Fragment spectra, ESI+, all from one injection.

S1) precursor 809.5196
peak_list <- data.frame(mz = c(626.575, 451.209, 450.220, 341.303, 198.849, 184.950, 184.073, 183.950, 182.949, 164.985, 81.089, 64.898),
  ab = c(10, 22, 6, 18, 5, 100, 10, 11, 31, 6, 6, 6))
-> Not annotated. RT 1003 s. Collision energy 32.

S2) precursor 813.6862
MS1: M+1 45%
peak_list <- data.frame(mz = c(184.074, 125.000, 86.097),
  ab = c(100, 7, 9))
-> Level 3: SM 42:2;O2 | C47H93N2O6P | [M+H]+. RT 998 s. Collision energy 32.
Peak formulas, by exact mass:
86.097 C5H12N+
125.000 C2H6O4P+
184.074 C5H15NO4P+

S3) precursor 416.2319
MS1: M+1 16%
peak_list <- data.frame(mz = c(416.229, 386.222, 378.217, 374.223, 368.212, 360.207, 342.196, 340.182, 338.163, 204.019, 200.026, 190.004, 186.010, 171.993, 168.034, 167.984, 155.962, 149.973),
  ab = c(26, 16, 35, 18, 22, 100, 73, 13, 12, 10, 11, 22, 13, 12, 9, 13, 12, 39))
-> No confident match or formula. RT 1002 s. Collision energy 32.

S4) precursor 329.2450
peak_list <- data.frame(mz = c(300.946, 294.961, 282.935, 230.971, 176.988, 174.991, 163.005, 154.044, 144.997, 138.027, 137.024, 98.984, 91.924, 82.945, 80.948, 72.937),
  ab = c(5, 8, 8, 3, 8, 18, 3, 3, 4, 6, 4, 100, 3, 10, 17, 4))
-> Ion formula C20H34NaO2+; adduct and structure open. This ion alone may not settle the call. RT 998 s. Collision energy 32.

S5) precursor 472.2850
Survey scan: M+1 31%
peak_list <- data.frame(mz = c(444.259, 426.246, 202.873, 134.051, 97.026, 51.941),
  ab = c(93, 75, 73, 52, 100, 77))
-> Not annotated. RT 1003 s. Collision energy 32.

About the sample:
Species: Homo sapiens
Acquired on: Thermo Q Exactive HF-X Orbitrap
Preparation in this study: Seminal plasma (50 µL) extracted with methanol containing tryptophan-d5, dried, reconstituted in water-methanol; reversed-phase UPLC HSS T3 C18, Q Exactive HF-X Orbitrap.
Clinical group: low semen quality
Material: seminal plasma
Birth outcome: Not-live birth
Sample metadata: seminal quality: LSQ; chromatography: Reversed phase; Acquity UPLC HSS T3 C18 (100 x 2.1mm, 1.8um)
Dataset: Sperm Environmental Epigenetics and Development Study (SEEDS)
